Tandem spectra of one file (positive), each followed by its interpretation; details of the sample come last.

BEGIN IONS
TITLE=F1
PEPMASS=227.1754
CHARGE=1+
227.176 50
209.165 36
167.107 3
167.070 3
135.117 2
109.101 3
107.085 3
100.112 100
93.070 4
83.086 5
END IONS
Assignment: The ion is C12H23N2O2+. Confidence 1.00. It comes off at 10 s.
Peak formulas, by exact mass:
  m/z 227.176 C12H23N2O2+ (precursor)
  m/z 209.165 C12H21N2O+ loss of H2O
  m/z 100.112 C6H14N+
  m/z 83.086 C6H11+

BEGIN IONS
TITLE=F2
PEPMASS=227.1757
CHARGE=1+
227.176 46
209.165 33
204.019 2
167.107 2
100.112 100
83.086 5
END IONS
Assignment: The ion is C12H23N2O2+. Confidence 1.00. It comes off at 40 s.
Peak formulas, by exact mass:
  m/z 227.176 C12H23N2O2+ (precursor)
  m/z 209.165 C12H21N2O+ loss of H2O
  m/z 100.112 C6H14N+
  m/z 83.086 C6H11+

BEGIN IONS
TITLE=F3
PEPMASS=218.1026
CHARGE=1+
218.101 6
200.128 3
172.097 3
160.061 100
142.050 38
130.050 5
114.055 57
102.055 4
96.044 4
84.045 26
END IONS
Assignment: Likely formula C9H15NO5 ([M+H]+, ion C9H16NO5+). Confidence 1.00. It comes off at 41 s.
Peak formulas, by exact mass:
  m/z 218.101 C9H16NO5+ (precursor)
  m/z 160.061 C6H10NO4+ loss of C3H6O
  m/z 142.050 C6H8NO3+ loss of C3H8O2
  m/z 114.055 C5H8NO2+
  m/z 96.044 C5H6NO+
  m/z 84.045 C4H6NO+
Chance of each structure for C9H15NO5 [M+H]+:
  CC(=O)CCNC(CCC(=O)O)C(=O)O (in silico) (0.16)
  not listed (0.84)

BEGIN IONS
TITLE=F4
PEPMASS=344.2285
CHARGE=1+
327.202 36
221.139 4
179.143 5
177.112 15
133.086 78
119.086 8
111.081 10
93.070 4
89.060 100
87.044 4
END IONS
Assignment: [M+NH4]+ of C14H30O8: heptaethylene glycol, OCCOCCOCCOCCOCCOCCOCCO. Likely class: Organooxygen compounds. Confidence 0.93. It comes off at 190 s.
Peak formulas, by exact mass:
  m/z 327.202 C14H31O8+ loss of NH3
  m/z 179.143 C12H19O+
  m/z 177.112 C8H17O4+ (piece *CCOCCOCCOCCO)
  m/z 133.086 C6H13O3+ (piece *CCOCCOCCO)
  m/z 119.086 C9H11+
  m/z 111.081 C7H11O+
  m/z 89.060 C4H9O2+ (piece *CCOCCO)
Chance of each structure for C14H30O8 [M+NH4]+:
  heptaethylene glycol, OCCOCCOCCOCCOCCOCCOCCO (0.93)
  not listed (0.07)

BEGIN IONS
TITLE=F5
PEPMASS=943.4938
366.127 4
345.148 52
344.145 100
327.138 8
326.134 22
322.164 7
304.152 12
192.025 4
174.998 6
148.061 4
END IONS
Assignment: Unassigned. It comes off at 210 s.

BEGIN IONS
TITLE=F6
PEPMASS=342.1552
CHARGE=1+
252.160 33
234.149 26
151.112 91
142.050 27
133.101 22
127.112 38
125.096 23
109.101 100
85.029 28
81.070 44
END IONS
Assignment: The ion is C16H24NO7+. Confidence 0.96. It comes off at 220 s.
Peak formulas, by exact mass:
  m/z 252.160 C14H22NO3+ loss of C2H2O4
  m/z 234.149 C14H20NO2+
  m/z 151.112 C10H15O+
  m/z 142.050 C6H8NO3+
  m/z 133.101 C10H13+
  m/z 127.112 C8H15O+
  m/z 125.096 C8H13O+
  m/z 109.101 C8H13+
  m/z 85.029 C4H5O2+
  m/z 81.070 C6H9+

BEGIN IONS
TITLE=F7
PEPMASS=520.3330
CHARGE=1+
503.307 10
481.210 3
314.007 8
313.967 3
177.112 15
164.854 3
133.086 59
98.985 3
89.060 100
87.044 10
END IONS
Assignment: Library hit: undecaethylene glycol; C22H46O12; [M+NH4]+; OCCOCCOCCOCCOCCOCCOCCOCCOCCOCCOCCO. Belongs to Organic oxygen compounds > Organooxygen compounds. It comes off at 248 s.
Peak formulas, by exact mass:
  m/z 503.307 C22H47O12+ loss of NH3
  m/z 177.112 C8H17O4+ (piece *CCOCCOCCOCCO)
  m/z 133.086 C6H13O3+ (piece *CCOCCOCCO)
  m/z 89.060 C4H9O2+ (piece *CCOCCO)
  m/z 87.044 C4H7O2+

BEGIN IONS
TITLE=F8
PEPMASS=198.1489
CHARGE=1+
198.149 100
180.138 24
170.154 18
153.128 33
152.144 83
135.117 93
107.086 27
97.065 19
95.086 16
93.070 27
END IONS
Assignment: The ion is C11H20NO2+. Confidence 1.00. It comes off at 342 s.
Peak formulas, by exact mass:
  m/z 198.149 C11H20NO2+ (precursor)
  m/z 180.138 C11H18NO+ loss of H2O
  m/z 170.154 C10H20NO+ loss of CO
  m/z 153.128 C10H17O+ loss of CH3NO
  m/z 152.144 C10H18N+ loss of CH2O2
  m/z 135.117 C10H15+ loss of CH5NO2
  m/z 107.086 C8H11+ loss of C3H9NO2
  m/z 97.065 C6H9O+
  m/z 95.086 C7H11+
  m/z 93.070 C7H9+

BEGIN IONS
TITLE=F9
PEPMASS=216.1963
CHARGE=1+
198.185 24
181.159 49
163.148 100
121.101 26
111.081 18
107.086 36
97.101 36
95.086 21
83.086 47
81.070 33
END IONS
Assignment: The ion is C12H26NO2+. Confidence 1.00. It comes off at 397 s.
Peak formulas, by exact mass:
  m/z 198.185 C12H24NO+ loss of H2O
  m/z 181.159 C12H21O+ loss of H2O + NH3
  m/z 163.148 C12H19+ loss of 2 H2O + NH3
  m/z 121.101 C9H13+ loss of C3H13NO2
  m/z 111.081 C7H11O+
  m/z 107.086 C8H11+
  m/z 97.101 C7H13+
  m/z 95.086 C7H11+
  m/z 83.086 C6H11+
  m/z 81.070 C6H9+

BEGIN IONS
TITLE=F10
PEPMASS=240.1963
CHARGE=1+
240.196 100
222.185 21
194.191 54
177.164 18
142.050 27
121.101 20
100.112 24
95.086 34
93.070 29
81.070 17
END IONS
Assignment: The ion is C14H26NO2+. Confidence 0.99. It comes off at 476 s.
Peak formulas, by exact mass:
  m/z 240.196 C14H26NO2+ (precursor)
  m/z 222.185 C14H24NO+ loss of H2O
  m/z 194.191 C13H24N+ loss of CH2O2
  m/z 177.164 C13H21+ loss of CH5NO2
  m/z 121.101 C9H13+
  m/z 100.112 C6H14N+
  m/z 95.086 C7H11+
  m/z 93.070 C7H9+
  m/z 81.070 C6H9+

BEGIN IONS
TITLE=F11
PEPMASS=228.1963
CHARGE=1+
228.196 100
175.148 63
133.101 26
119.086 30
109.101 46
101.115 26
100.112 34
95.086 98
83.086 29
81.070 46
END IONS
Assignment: The ion is C13H26NO2+. Likely class: Fatty Acyls. Confidence 1.00. It comes off at 504 s.
Peak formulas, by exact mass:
  m/z 228.196 C13H26NO2+ (precursor)
  m/z 175.148 C13H19+ loss of 2 H2O + NH3
  m/z 133.101 C10H13+ loss of C3H13NO2
  m/z 119.086 C9H11+
  m/z 109.101 C8H13+
  m/z 100.112 C6H14N+
  m/z 95.086 C7H11+
  m/z 83.086 C6H11+
  m/z 81.070 C6H9+

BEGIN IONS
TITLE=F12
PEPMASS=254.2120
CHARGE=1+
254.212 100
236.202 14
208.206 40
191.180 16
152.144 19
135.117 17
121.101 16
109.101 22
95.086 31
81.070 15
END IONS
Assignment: The ion is C15H28NO2+. Confidence 0.99. It comes off at 517 s.
Peak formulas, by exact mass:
  m/z 254.212 C15H28NO2+ (precursor)
  m/z 236.202 C15H26NO+ loss of H2O
  m/z 208.206 C14H26N+ loss of CH2O2
  m/z 191.180 C14H23+ loss of CH5NO2
  m/z 152.144 C10H18N+
  m/z 135.117 C10H15+
  m/z 121.101 C9H13+
  m/z 109.101 C8H13+
  m/z 95.086 C7H11+
  m/z 81.070 C6H9+

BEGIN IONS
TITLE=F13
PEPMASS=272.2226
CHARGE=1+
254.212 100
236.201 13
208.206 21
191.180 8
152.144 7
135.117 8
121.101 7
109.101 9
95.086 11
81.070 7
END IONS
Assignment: Likely formula C15H29NO3 ([M+H]+, ion C15H30NO3+). Confidence 0.98. It comes off at 517 s.
Peak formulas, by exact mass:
  m/z 254.212 C15H28NO2+ loss of H2O
  m/z 236.201 C15H26NO+ loss of 2 H2O
  m/z 208.206 C14H26N+ loss of CH2O2 + H2O
  m/z 191.180 C14H23+ loss of CH7NO3
  m/z 152.144 C10H18N+
  m/z 135.117 C10H15+
  m/z 121.101 C9H13+
  m/z 109.101 C8H13+
  m/z 95.086 C7H11+
  m/z 81.070 C6H9+
Chance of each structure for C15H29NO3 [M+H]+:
  15-amino-15-oxopentadecanoic acid, NC(=O)CCCCCCCCCCCCCC(=O)O (in silico) (0.16)
  not listed (0.84)

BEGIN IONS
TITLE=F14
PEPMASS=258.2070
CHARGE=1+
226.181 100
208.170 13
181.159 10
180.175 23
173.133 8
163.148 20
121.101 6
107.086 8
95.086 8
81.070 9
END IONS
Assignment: Likely formula C14H27NO3 ([M+H]+, ion C14H28NO3+). Likely class: Fatty Acyls. Confidence 0.99. It comes off at 536 s.
Peak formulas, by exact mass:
  m/z 226.181 C13H24NO2+ loss of CH4O
  m/z 208.170 C13H22NO+ loss of CH6O2
  m/z 181.159 C12H21O+ loss of C2H7NO2
  m/z 180.175 C12H22N+ loss of C2H6O3
  m/z 173.133 C13H17+ loss of CH11NO3
  m/z 163.148 C12H19+ loss of C2H9NO3
  m/z 121.101 C9H13+
  m/z 107.086 C8H11+
  m/z 95.086 C7H11+
  m/z 81.070 C6H9+
Chance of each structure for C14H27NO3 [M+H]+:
  COC(=O)CCCCCCCCCCCC(N)=O (in silico) (0.09)
  14-amino-14-oxotetradecanoic acid, NC(=O)CCCCCCCCCCCCC(=O)O (in silico) (0.03)
  not listed (0.88)

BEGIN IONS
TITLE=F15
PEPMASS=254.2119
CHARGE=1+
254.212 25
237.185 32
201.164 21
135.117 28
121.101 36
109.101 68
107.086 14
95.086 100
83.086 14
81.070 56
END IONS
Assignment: The ion is C15H28NO2+. Confidence 0.97. It comes off at 549 s.
Peak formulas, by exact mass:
  m/z 254.212 C15H28NO2+ (precursor)
  m/z 237.185 C15H25O2+ loss of NH3
  m/z 201.164 C15H21+ loss of 2 H2O + NH3
  m/z 135.117 C10H15+
  m/z 121.101 C9H13+
  m/z 109.101 C8H13+
  m/z 107.086 C8H11+
  m/z 95.086 C7H11+
  m/z 83.086 C6H11+
  m/z 81.070 C6H9+

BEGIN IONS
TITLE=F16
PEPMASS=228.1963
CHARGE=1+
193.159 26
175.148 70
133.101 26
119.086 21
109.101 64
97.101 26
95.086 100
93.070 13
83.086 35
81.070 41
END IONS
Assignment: The ion is C13H26NO2+. Likely class: Fatty Acyls. Confidence 1.00. It comes off at 551 s.
Peak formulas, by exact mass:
  m/z 193.159 C13H21O+ loss of H2O + NH3
  m/z 175.148 C13H19+ loss of 2 H2O + NH3
  m/z 133.101 C10H13+ loss of C3H13NO2
  m/z 119.086 C9H11+
  m/z 109.101 C8H13+
  m/z 97.101 C7H13+
  m/z 95.086 C7H11+
  m/z 93.070 C7H9+
  m/z 83.086 C6H11+
  m/z 81.070 C6H9+

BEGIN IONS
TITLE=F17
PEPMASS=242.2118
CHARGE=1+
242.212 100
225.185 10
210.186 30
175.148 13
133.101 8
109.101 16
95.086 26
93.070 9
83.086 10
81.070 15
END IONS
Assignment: The ion is C14H28NO2+. Confidence 1.00. It comes off at 551 s.
Peak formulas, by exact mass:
  m/z 242.212 C14H28NO2+ (precursor)
  m/z 225.185 C14H25O2+ loss of NH3
  m/z 210.186 C13H24NO+ loss of CH4O
  m/z 175.148 C13H19+ loss of CH9NO2
  m/z 133.101 C10H13+
  m/z 109.101 C8H13+
  m/z 95.086 C7H11+
  m/z 93.070 C7H9+
  m/z 83.086 C6H11+
  m/z 81.070 C6H9+

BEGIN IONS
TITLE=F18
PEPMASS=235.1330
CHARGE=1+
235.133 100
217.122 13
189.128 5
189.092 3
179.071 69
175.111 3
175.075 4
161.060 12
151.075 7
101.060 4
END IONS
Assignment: The ion is C14H19O3+. Confidence 1.00. It comes off at 563 s.
Peak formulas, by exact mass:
  m/z 235.133 C14H19O3+ (precursor)
  m/z 217.122 C14H17O2+ loss of H2O
  m/z 189.128 C13H17O+ loss of CH2O2
  m/z 189.092 C12H13O2+ loss of C2H6O
  m/z 179.071 C10H11O3+ loss of C4H8
  m/z 175.111 C12H15O+ loss of C2H4O2
  m/z 175.075 C11H11O2+ loss of C3H8O
  m/z 161.060 C10H9O2+ loss of C4H10O
  m/z 151.075 C9H11O2+ loss of C5H8O
  m/z 101.060 C5H9O2+

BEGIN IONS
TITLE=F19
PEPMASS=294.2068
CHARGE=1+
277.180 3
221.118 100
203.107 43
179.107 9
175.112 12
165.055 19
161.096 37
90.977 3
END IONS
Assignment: The ion is C17H28NO3+. Likely class: Benzene and substituted derivatives. Confidence 1.00. It comes off at 615 s.
Peak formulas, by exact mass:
  m/z 221.118 C13H17O3+ loss of C4H11N
  m/z 179.107 C11H15O2+
  m/z 175.112 C12H15O+
  m/z 165.055 C9H9O3+
  m/z 161.096 C11H13O+

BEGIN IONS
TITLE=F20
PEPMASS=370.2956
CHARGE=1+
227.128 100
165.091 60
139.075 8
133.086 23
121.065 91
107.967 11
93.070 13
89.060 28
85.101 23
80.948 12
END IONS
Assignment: Likely formula C21H36O4 ([M+NH4]+, ion C21H40NO4+). Likely class: Phenol ethers. Confidence 0.98. It comes off at 636 s.
Peak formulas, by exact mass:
  m/z 227.128 C12H19O4+
  m/z 165.091 C10H13O2+
  m/z 139.075 C8H11O2+
  m/z 121.065 C8H9O+
  m/z 93.070 C7H9+
  m/z 85.101 C6H13+
Chance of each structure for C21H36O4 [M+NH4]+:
  CCCCCCC(C)(C)c1ccc(OCCOCCOCCO)cc1 (0.29)
  not listed (0.71)

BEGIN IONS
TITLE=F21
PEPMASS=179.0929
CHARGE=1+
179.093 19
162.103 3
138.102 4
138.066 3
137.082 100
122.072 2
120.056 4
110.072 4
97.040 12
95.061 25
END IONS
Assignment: The ion is C8H11N4O+. Confidence 0.96. It comes off at 697 s.
Peak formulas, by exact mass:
  m/z 179.093 C8H11N4O+ (precursor)
  m/z 137.082 C6H9N4+ loss of C2H2O
  m/z 97.040 C4H5N2O+ loss of C4H6N2
  m/z 95.061 C5H7N2+ loss of C3H4N2O

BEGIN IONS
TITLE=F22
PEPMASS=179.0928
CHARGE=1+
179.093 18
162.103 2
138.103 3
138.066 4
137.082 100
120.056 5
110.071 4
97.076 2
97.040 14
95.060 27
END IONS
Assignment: The ion is C8H11N4O+. Confidence 0.96. It comes off at 776 s.
Peak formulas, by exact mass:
  m/z 179.093 C8H11N4O+ (precursor)
  m/z 137.082 C6H9N4+ loss of C2H2O
  m/z 120.056 C6H6N3+ loss of C2H5NO
  m/z 97.040 C4H5N2O+ loss of C4H6N2
  m/z 95.060 C5H7N2+ loss of C3H4N2O

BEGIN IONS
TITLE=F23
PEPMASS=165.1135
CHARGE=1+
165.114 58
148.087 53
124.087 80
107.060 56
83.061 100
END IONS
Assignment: The ion is C8H13N4+. Confidence 1.00. It comes off at 779 s.
Peak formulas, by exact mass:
  m/z 165.114 C8H13N4+ (precursor)
  m/z 148.087 C8H10N3+ loss of NH3
  m/z 124.087 C6H10N3+ loss of C2H3N
  m/z 107.060 C6H7N2+ loss of C2H6N2
  m/z 83.061 C4H7N2+ loss of C4H6N2

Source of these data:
MS platform: Q Exactive
Method: Q Exactive
Run type: standard
Material: 7'-OH-L-NGG
Title: 220420 CCEP2107JA EnvMetabOrbi
